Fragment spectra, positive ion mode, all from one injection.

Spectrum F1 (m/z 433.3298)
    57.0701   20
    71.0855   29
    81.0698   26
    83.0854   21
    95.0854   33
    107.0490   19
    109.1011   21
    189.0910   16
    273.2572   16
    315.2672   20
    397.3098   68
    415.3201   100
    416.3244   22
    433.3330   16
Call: Ion formula C27H45O4+; adduct and structure open. Class: Steroids and steroid derivatives. Elutes at 7.6 min.
Peak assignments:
57.0701 C4H9+
71.0855 C5H11+
81.0698 C6H9+
83.0854 C6H11+
95.0854 C7H11+
107.0490 C7H7O+
109.1011 C8H13+
189.0910 C12H13O2+
273.2572 C20H33+
315.2672 C22H35O+
397.3098 C27H41O2+ (loss of 2 H2O)
415.3201 C27H43O3+ (loss of H2O)
433.3330 precursor

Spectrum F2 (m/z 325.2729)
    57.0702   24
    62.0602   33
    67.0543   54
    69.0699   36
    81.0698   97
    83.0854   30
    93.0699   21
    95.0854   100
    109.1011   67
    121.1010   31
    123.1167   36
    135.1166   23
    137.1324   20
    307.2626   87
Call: Ion formula C20H37O3+; adduct and structure open. Elutes at 7.7 min.
Peak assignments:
57.0702 C4H9+
67.0543 C5H7+
69.0699 C5H9+
81.0698 C6H9+
83.0854 C6H11+
93.0699 C7H9+
95.0854 C7H11+
109.1011 C8H13+
121.1010 C9H13+
123.1167 C9H15+
135.1166 C10H15+
137.1324 C10H17+
307.2626 C20H35O2+ (loss of H2O)

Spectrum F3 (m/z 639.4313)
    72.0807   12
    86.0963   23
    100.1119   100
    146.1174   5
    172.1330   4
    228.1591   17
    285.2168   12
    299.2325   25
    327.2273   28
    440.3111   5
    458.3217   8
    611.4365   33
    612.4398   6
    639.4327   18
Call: Ion C33H59N4O8+, likely [M+H]+ of C33H58N4O8; structure open. Class: Peptidomimetics. Elutes at 7.7 min.
Structure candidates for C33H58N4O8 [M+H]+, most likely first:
0.30 Sporidesmolide-I, CC(C)CC1N=C(O)C(C(C)C)N=C(O)C(C(C)C)OC(=O)C(CC(C)C)N(C)C(=O)C(C(C)C)N=C(O)C(C(C)C)OC1=O
0.15 CC(C)CC1NC(=O)C(C(C)C)NC(=O)CC(C)COC(=O)C(CC(C)C)N(C)C(=O)C(C(C)C)NC(=O)C(C(C)C)OC1=O
0.55 other
Peak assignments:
72.0807 C4H10N+
86.0963 C5H12N+
100.1119 C6H14N+
146.1174 C7H16NO2+
172.1330 C9H18NO2+
228.1591 C12H22NO3+
285.2168 C15H29N2O3+
299.2325 C16H31N2O3+
327.2273 C17H31N2O4+
440.3111 C23H42N3O5+
458.3217 C23H44N3O6+
611.4365 C32H59N4O7+ (loss of CO)
639.4327 precursor

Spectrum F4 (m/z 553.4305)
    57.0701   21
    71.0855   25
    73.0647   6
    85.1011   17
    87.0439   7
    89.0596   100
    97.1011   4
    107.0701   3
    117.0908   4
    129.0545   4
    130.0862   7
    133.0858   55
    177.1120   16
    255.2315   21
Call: Ion C29H61O9+, likely [M+H]+ of C29H60O9; structure open. Class: Organooxygen compounds. Elutes at 7.7 min.
Structure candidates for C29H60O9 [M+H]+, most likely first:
0.27 CCCCCCCCCCCCCOCCOCCOCCOCCOCCOCCOCCOCCO
0.03 CCCCCCC(C)CCCCCOCCOCCOCCOCCOCCOCCOCCOCCO (in silico)
0.70 other
Peak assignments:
57.0701 C4H9+
71.0855 C5H11+
73.0647 C4H9O+
85.1011 C6H13+
87.0439 C4H7O2+
89.0596 C4H9O2+
97.1011 C7H13+
129.0545 C6H9O3+
133.0858 C6H13O3+
177.1120 C8H17O4+
255.2315 C16H31O2+

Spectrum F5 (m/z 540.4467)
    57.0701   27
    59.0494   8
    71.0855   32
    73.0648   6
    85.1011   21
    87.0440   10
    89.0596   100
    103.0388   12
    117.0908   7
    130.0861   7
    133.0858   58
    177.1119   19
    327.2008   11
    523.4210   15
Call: Ion C28H62NO8+, likely [M+NH4]+ of C28H58O8; structure open. Elutes at 7.7 min.
Structure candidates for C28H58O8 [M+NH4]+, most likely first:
0.48 CCCCCCCCCCCCCCOCCOCCOCCOCCOCCOCCOCCO
0.52 other
Peak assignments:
57.0701 C4H9+
59.0494 C3H7O+
71.0855 C5H11+
73.0648 C4H9O+
85.1011 C6H13+
87.0440 C4H7O2+
103.0388 C4H7O3+
117.0908 C6H13O2+
327.2008 C14H31O8+
523.4210 C28H59O8+ (loss of NH3)

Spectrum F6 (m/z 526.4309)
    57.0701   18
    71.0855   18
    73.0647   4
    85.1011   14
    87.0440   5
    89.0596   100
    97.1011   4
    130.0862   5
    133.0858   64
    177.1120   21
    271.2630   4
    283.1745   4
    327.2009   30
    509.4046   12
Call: Ion C27H60NO8+, likely [M+NH4]+ of C27H56O8; structure open. Class: Organooxygen compounds. Elutes at 7.7 min.
Structure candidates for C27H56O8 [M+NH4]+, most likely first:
0.19 CCCCCCCCCCCCCOCCOCCOCCOCCOCCOCCOCCO
0.10 CCCCCCCCCCCC(C)OCCOCCOCCOCCOCCOCCOCCO (in silico)
0.71 other
Peak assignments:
57.0701 C4H9+
71.0855 C5H11+
73.0647 C4H9O+
85.1011 C6H13+
87.0440 C4H7O2+
327.2009 C14H31O8+
509.4046 C27H57O8+ (loss of NH3)

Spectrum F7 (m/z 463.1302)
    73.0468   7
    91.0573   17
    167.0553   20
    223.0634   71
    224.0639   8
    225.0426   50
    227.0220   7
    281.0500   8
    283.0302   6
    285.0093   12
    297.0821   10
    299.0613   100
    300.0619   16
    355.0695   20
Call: Ion formula C23H22F3N2O3S+; adduct and structure open. Elutes at 7.8 min.
Peak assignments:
91.0573 C4H11S+
299.0613 C16H13NO3S+•
355.0695 C19H10F3N2O2+

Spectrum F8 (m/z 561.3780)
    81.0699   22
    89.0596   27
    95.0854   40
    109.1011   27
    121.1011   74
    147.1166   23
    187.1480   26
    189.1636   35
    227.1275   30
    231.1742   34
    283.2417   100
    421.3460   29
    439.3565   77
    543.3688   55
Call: Ion formula C33H53O7+; adduct and structure open. Elutes at 7.8 min.
Peak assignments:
81.0699 C6H9+
95.0854 C7H11+
109.1011 C8H13+
121.1011 C9H13+
147.1166 C11H15+
187.1480 C14H19+
189.1636 C14H21+
227.1275 C12H19O4+
231.1742 C16H23O+
283.2417 C21H31+
421.3460 C30H45O+
439.3565 C30H47O2+
543.3688 C33H51O6+ (loss of H2O)

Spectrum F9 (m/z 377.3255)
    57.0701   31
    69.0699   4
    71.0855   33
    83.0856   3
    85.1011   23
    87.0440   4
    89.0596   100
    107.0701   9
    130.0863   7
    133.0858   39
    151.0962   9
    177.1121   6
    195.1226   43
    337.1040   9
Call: Ion formula C21H45O5+; adduct and structure open. Class: Organooxygen compounds. Elutes at 7.8 min.
Peak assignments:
57.0701 C4H9+
71.0855 C5H11+
85.1011 C6H13+
107.0701 C4H11O3+
151.0962 C6H15O4+
195.1226 C8H19O5+

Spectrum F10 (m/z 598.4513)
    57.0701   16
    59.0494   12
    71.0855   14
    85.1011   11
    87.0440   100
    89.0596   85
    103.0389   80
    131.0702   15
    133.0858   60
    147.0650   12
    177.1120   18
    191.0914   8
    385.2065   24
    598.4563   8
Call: Ion C30H64NO10+, likely [M+NH4]+ of C30H60O10; structure open. Class: Carboxylic acids and derivatives. Elutes at 7.9 min.
Peak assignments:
57.0701 C4H9+
59.0494 C3H7O+
71.0855 C5H11+
85.1011 C6H13+
87.0440 C4H7O2+
89.0596 C4H9O2+
103.0389 C4H7O3+
131.0702 C6H11O3+
133.0858 C6H13O3+
147.0650 C6H11O4+
177.1120 C8H17O4+
191.0914 C8H15O5+
385.2065 C16H33O10+
598.4563 precursor

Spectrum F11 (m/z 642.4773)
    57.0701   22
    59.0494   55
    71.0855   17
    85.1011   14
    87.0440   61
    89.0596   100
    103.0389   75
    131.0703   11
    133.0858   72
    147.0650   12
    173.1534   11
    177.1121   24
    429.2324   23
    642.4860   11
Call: Ion C32H68NO11+, likely [M+NH4]+ of C32H64O11; structure open. Elutes at 7.9 min.
Structure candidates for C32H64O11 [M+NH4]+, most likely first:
0.18 CCCCCCCCCCCCCCOCCOCCOCCOCCOCCOCCOCCOCCOCC(=O)O
0.04 CCCCCCCCCCOCCOCCOCCOCCOCCOCCOCCOCCOCC(=O)OC(C)(C)C
0.78 other
Peak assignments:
57.0701 C4H9+
59.0494 C3H7O+
71.0855 C5H11+
85.1011 C6H13+
87.0440 C4H7O2+
89.0596 C4H9O2+
103.0389 C4H7O3+
131.0703 C6H11O3+
133.0858 C6H13O3+
147.0650 C6H11O4+
173.1534 C10H21O2+
177.1121 C8H17O4+
429.2324 C18H37O11+

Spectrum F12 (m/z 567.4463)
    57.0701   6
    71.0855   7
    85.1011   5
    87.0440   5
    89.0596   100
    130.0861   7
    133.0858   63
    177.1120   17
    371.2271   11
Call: Ion C30H63O9+, likely [M+H]+ of C30H62O9; structure open. Elutes at 7.9 min.
Structure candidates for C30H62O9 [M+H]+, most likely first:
0.30 CCCCCCCCCCCCCCOCCOCCOCCOCCOCCOCCOCCOCCO
0.70 other
Peak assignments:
57.0701 C4H9+
71.0855 C5H11+
85.1011 C6H13+
87.0440 C4H7O2+
89.0596 C4H9O2+
133.0858 C6H13O3+
177.1120 C8H17O4+
371.2271 C16H35O9+

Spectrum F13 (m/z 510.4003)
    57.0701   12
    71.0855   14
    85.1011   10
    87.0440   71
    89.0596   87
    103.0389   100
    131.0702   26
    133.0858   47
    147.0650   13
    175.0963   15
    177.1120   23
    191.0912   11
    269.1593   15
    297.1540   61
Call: Ion C26H56NO8+, likely [M+NH4]+ of C26H52O8; structure open. Elutes at 7.9 min.
Structure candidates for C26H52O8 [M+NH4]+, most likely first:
0.13 CCCCCCCCCCCCCCOCCOCCOCCOCCOCCOCC(=O)O
0.87 other
Peak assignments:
57.0701 C4H9+
71.0855 C5H11+
85.1011 C6H13+
87.0440 C4H7O2+
89.0596 C4H9O2+
103.0389 C4H7O3+
131.0702 C6H11O3+
133.0858 C6H13O3+
147.0650 C6H11O4+
175.0963 C8H15O4+
177.1120 C8H17O4+
191.0912 C8H15O5+
269.1593 C11H25O7+
297.1540 C12H25O8+

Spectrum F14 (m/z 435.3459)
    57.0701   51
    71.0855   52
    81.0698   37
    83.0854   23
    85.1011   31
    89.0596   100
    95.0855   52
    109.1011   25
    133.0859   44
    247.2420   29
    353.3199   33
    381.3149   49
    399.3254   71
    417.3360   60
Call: Ion formula C27H47O4+; adduct and structure open. Elutes at 7.9 min.
Structure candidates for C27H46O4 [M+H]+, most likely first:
0.05 cholest-7-en-3beta,5alpha,6alpha,9alpha-tetrol, CC(C)CCCC(C)C1CCC2C3=CC(O)C4(O)CC(O)CCC4(C)C3(O)CCC21C
0.04 CC(C)CCCC(C)C1CCC2C3CC(=O)OC4(O)CC(O)CCC4(C)C3CCC12C (in silico)
0.04 CC(C)CCCC(C)C1CCC2C3OC(=O)CC4C(O)C(O)CCC4(C)C3CCC12C
0.87 other
Peak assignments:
57.0701 C4H9+
71.0855 C5H11+
81.0698 C6H9+
83.0854 C6H11+
85.1011 C6H13+
95.0855 C7H11+
109.1011 C8H13+
247.2420 C18H31+
353.3199 C26H41+ (loss of CH6O4)
381.3149 C27H41O+ (loss of 3 H2O)
399.3254 C27H43O2+ (loss of 2 H2O)
417.3360 C27H45O3+ (loss of H2O)

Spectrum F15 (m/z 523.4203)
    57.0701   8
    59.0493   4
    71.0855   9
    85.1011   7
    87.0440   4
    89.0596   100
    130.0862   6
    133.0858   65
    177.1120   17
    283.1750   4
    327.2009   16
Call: Ion C28H59O8+, likely [M+H]+ of C28H58O8; structure open. Elutes at 7.9 min.
Structure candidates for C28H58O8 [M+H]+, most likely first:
0.40 CCCCCCCCCCCCCCOCCOCCOCCOCCOCCOCCOCCO
0.04 CCCCCCCCCCCCC(C)OCCOCCOCCOCCOCCOCCOCCO (in silico)
0.56 other
Peak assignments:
57.0701 C4H9+
71.0855 C5H11+
85.1011 C6H13+
87.0440 C4H7O2+
283.1750 C12H27O7+
327.2009 C14H31O8+

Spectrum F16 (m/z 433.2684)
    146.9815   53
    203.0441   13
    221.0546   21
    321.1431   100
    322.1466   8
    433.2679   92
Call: Ion C20H43NaO6P+, likely [M+Na]+ of C20H43O6P; structure open. Class: Organic phosphoric acids and derivatives. Elutes at 7.9 min.
Structure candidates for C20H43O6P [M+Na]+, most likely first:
0.08 CCCCCCCCOP(=O)(OCCOCCCC)OCCOCCCC (in silico)
0.08 CCCCOCCOP(=O)(OCCOCCCC)OCC(CC)CCCC (in silico)
0.84 other
Peak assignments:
146.9815 C2H5NaO4P+
203.0441 C6H13NaO4P+
221.0546 C6H15NaO5P+
321.1431 C12H27NaO6P+
433.2679 precursor

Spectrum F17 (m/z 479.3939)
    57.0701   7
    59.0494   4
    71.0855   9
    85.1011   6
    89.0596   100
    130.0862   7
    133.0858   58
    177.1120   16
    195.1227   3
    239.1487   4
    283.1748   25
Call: Ion C26H55O7+, likely [M+H]+ of C26H54O7; structure open. Class: Organooxygen compounds. Elutes at 8.0 min.
Structure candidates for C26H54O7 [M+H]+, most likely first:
0.29 3,6,9,12,15,18-Hexaoxadotriacontan-1-ol, CCCCCCCCCCCCCCOCCOCCOCCOCCOCCOCCO
0.05 CCCCCCCCCCCCC(C)OCCOCCOCCOCCOCCOCCO (in silico)
0.66 other
Peak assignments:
57.0701 C4H9+
71.0855 C5H11+
85.1011 C6H13+
283.1748 C12H27O7+

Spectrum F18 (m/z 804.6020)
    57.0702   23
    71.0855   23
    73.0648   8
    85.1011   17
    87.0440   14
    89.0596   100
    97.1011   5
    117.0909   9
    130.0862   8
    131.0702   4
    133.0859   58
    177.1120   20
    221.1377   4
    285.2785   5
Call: Ion C40H86NO14+, likely [M+NH4]+ of C40H82O14; structure open. Class: Organooxygen compounds. Elutes at 8.0 min.
Structure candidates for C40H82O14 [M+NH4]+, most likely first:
0.49 CCCCCCCCCCCCCCOCCOCCOCCOCCOCCOCCOCCOCCOCCOCCOCCOCCOCCO
0.51 other
Peak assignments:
57.0702 C4H9+
71.0855 C5H11+
73.0648 C4H9O+
85.1011 C6H13+
87.0440 C4H7O2+
89.0596 C4H9O2+
97.1011 C7H13+
117.0909 C6H13O2+
131.0702 C6H11O3+
133.0859 C6H13O3+
177.1120 C8H17O4+
221.1377 C10H21O5+
285.2785 C18H37O2+

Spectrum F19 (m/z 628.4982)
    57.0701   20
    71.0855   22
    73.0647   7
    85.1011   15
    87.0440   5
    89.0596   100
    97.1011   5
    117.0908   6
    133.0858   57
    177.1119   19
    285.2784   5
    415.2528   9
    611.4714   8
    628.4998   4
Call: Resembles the [M+NH4]+ spectrum of Polidocanol (CCCCCCCCCCCCOCCOCCOCCOCCOCCOCCOCCOCCOCCO, m/z 600.4681); the precursor differs by +C2H4. Likely C32H66O10, observed as [M+NH4]+. Probably C2H4 more (chain two carbons longer, or two methyls); the site is not known. Elutes at 8.0 min.
Peak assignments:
57.0701 C4H9+
71.0855 C5H11+
73.0647 C4H9O+
85.1011 C6H13+
87.0440 C4H7O2+
89.0596 C4H9O2+
97.1011 C7H13+
117.0908 C6H13O2+
133.0858 C6H13O3+
177.1119 C8H17O4+
285.2784 C18H37O2+
415.2528 C18H39O10+
611.4714 C32H67O10+ (loss of NH3)
628.4998 precursor

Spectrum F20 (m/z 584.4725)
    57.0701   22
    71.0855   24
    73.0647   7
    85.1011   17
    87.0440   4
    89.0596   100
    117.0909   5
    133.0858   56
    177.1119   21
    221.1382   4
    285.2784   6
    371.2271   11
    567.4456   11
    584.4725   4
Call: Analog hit: Polidocanol | CCCCCCCCCCCCOCCOCCOCCOCCOCCOCCOCCOCCOCCO | [M+NH4]+ | delta -15.9949 | -O. Formula C30H62O9, [M+NH4]+. Suggests one oxygen fewer (a deoxy form). The scaffold is a hypothesis. Elutes at 8.1 min.
Peak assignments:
57.0701 C4H9+
71.0855 C5H11+
73.0647 C4H9O+
85.1011 C6H13+
87.0440 C4H7O2+
89.0596 C4H9O2+
117.0909 C6H13O2+
133.0858 C6H13O3+
177.1119 C8H17O4+
221.1382 C10H21O5+
285.2784 C18H37O2+
567.4456 C30H63O9+ (loss of NH3)
584.4725 precursor

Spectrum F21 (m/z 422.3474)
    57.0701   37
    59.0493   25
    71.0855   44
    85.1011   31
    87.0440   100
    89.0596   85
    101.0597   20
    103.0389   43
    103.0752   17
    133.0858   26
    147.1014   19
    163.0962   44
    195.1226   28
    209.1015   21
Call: Ion C22H48NO6+, likely [M+NH4]+ of C22H44O6; structure open. Elutes at 8.1 min.
Peak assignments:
57.0701 C4H9+
59.0493 C3H7O+
71.0855 C5H11+
85.1011 C6H13+
87.0440 C4H7O2+
101.0597 C5H9O2+
103.0389 C4H7O3+
103.0752 C5H11O2+
147.1014 C7H15O3+
163.0962 C7H15O4+
195.1226 C8H19O5+
209.1015 C8H17O6+

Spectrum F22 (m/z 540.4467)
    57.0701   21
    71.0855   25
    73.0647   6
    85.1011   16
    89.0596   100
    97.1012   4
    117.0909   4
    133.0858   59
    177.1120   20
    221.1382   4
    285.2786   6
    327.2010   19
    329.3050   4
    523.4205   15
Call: Ion C28H62NO8+, likely [M+NH4]+ of C28H58O8; structure open. Class: Organooxygen compounds. Elutes at 8.1 min.
Structure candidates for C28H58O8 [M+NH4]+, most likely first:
0.48 CCCCCCCCCCCCCCOCCOCCOCCOCCOCCOCCOCCO
0.52 other
Peak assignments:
57.0701 C4H9+
71.0855 C5H11+
73.0647 C4H9O+
85.1011 C6H13+
285.2786 C18H37O2+
327.2010 C14H31O8+
523.4205 C28H59O8+ (loss of NH3)

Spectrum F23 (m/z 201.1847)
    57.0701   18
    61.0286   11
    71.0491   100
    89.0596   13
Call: Ion C12H25O2+, likely [M+H]+ of C12H24O2; structure open. Elutes at 8.1 min.
Peak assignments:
57.0701 C4H9+
61.0286 C2H5O2+
71.0491 C4H7O+

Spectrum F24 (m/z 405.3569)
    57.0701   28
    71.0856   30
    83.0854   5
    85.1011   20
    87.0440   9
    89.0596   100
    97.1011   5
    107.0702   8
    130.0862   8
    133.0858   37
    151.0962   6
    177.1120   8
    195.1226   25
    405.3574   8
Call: Ion C23H49O5+, likely [M+H]+ of C23H48O5; structure open. Class: Organooxygen compounds. Elutes at 8.1 min.
Structure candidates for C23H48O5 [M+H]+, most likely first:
0.30 2-[2-[2-(2-pentadecoxyethoxy)ethoxy]ethoxy]ethanol, CCCCCCCCCCCCCCCOCCOCCOCCOCCO
0.04 CC(C)CCCC(C)CCCC(C)CCOCCOCCOCCOCCO
0.66 other
Peak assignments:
57.0701 C4H9+
71.0856 C5H11+
83.0854 C6H11+
85.1011 C6H13+
87.0440 C4H7O2+
97.1011 C7H13+
107.0702 C4H11O3+
151.0962 C6H15O4+
195.1226 C8H19O5+
405.3574 precursor

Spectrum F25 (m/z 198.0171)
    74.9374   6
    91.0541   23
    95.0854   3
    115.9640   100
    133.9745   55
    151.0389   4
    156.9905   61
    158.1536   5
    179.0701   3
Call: Unassigned. Elutes at 8.2 min.

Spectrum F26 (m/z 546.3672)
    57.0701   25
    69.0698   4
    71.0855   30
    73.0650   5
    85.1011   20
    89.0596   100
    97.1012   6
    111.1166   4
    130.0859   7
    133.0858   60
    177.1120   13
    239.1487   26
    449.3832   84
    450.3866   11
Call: Ion C25H56NO9S+, likely [M+NH4]+ of C25H52O9S; structure open. Class: Organic sulfuric acids and derivatives. Elutes at 8.2 min.
Structure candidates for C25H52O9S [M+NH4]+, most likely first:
0.47 CCCCCCCCCCCCCCCOCCOCCOCCOCCOCCOS(=O)(=O)O
0.53 other
Peak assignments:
57.0701 C4H9+
69.0698 C5H9+
71.0855 C5H11+
73.0650 C4H9O+
85.1011 C6H13+
89.0596 C4H9O2+
97.1012 C7H13+
111.1166 C8H15+
133.0858 C6H13O3+
177.1120 C8H17O4+
239.1487 C10H23O6+
449.3832 C25H53O6+ (loss of H3NO3S)

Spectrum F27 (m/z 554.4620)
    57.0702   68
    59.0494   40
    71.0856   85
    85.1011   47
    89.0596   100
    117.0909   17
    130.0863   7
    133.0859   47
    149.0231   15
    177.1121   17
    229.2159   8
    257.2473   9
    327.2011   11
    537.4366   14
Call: Ion formula C29H64NO8+; adduct and structure open. Elutes at 8.2 min.
Peak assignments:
57.0702 C4H9+
59.0494 C3H7O+
71.0856 C5H11+
85.1011 C6H13+
117.0909 C6H13O2+
229.2159 C14H29O2+
257.2473 C16H33O2+
327.2011 C14H31O8+
537.4366 C29H61O8+ (loss of NH3)

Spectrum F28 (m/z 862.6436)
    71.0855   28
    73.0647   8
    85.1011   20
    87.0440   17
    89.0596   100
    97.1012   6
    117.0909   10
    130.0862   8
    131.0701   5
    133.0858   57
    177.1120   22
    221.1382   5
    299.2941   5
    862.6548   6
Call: Ion C43H92NO15+, likely [M+NH4]+ of C43H88O15; structure open. Class: Organooxygen compounds. Elutes at 8.2 min.
Structure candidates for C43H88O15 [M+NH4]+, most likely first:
0.30 CCCCCCCCCCCCCCCOCCOCCOCCOCCOCCOCCOCCOCCOCCOCCOCCOCCOCCOCCO
0.70 other
Peak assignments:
71.0855 C5H11+
73.0647 C4H9O+
85.1011 C6H13+
87.0440 C4H7O2+
89.0596 C4H9O2+
97.1012 C7H13+
117.0909 C6H13O2+
131.0701 C6H11O3+
133.0858 C6H13O3+
177.1120 C8H17O4+
221.1382 C10H21O5+
299.2941 C19H39O2+
862.6548 precursor

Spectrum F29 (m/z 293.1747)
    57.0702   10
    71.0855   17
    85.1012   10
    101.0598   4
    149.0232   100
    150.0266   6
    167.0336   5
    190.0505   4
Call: Ion formula C17H25O4+; adduct and structure open. Class: Benzene and substituted derivatives. Elutes at 8.3 min.
Peak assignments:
57.0702 C4H9+
71.0855 C5H11+
85.1012 C6H13+
149.0232 C8H5O3+
167.0336 C8H7O4+

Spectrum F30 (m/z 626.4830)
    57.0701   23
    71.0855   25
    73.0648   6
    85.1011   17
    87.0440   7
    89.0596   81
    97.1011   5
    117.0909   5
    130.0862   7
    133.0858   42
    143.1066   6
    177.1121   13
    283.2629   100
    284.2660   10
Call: Ion formula C32H68NO10+; adduct and structure open. Elutes at 8.3 min.
Peak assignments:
57.0701 C4H9+
71.0855 C5H11+
73.0648 C4H9O+
85.1011 C6H13+
87.0440 C4H7O2+
89.0596 C4H9O2+
97.1011 C7H13+
117.0909 C6H13O2+
133.0858 C6H13O3+
143.1066 C8H15O2+
177.1121 C8H17O4+
283.2629 C18H35O2+

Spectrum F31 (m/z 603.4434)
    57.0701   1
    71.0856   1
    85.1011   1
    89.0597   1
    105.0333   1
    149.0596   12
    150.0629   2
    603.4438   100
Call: Ion C31H64NaO9+, likely [M+Na]+ of C31H64O9; structure open. Class: Organooxygen compounds. Another ion of the same compound would help confirm this. Elutes at 8.3 min.
Peak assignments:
57.0701 C4H9+
71.0856 C5H11+
85.1011 C6H13+
105.0333 C7H5O+
149.0596 C9H9O2+
603.4438 precursor

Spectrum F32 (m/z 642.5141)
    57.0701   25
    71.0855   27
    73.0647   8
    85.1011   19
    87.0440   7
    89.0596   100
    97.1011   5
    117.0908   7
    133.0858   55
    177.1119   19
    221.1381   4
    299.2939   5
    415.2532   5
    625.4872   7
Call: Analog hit: Polidocanol | CCCCCCCCCCCCOCCOCCOCCOCCOCCOCCOCCOCCOCCO | [M+NH4]+ | delta +42.0470 | +C3H6. That gives C33H68O10 ([M+NH4]+). Likely change: C3H6 more (longer chain). Elutes at 8.4 min.
Peak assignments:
57.0701 C4H9+
71.0855 C5H11+
73.0647 C4H9O+
85.1011 C6H13+
87.0440 C4H7O2+
89.0596 C4H9O2+
97.1011 C7H13+
117.0908 C6H13O2+
133.0858 C6H13O3+
177.1119 C8H17O4+
221.1381 C10H21O5+
299.2939 C19H39O2+
415.2532 C18H39O10+
625.4872 C33H69O10+ (loss of NH3)

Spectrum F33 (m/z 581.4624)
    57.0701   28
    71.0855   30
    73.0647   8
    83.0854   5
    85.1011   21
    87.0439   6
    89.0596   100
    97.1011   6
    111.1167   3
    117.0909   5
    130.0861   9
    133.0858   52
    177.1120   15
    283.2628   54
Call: Ion formula C31H65O9+; adduct and structure open. Class: Organooxygen compounds. Elutes at 8.4 min.
Peak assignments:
57.0701 C4H9+
71.0855 C5H11+
73.0647 C4H9O+
83.0854 C6H11+
85.1011 C6H13+
87.0439 C4H7O2+
97.1011 C7H13+
117.0909 C6H13O2+
283.2628 C18H35O2+

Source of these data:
Source given for the study: built environment
Instrument: Q Exactive
Surface location: elevatorFloor
Extract: 50% ethanol
Material: linoleum surface swab
Setting: research building
Method: C18 positive ESI Q Exactive Plus
Project: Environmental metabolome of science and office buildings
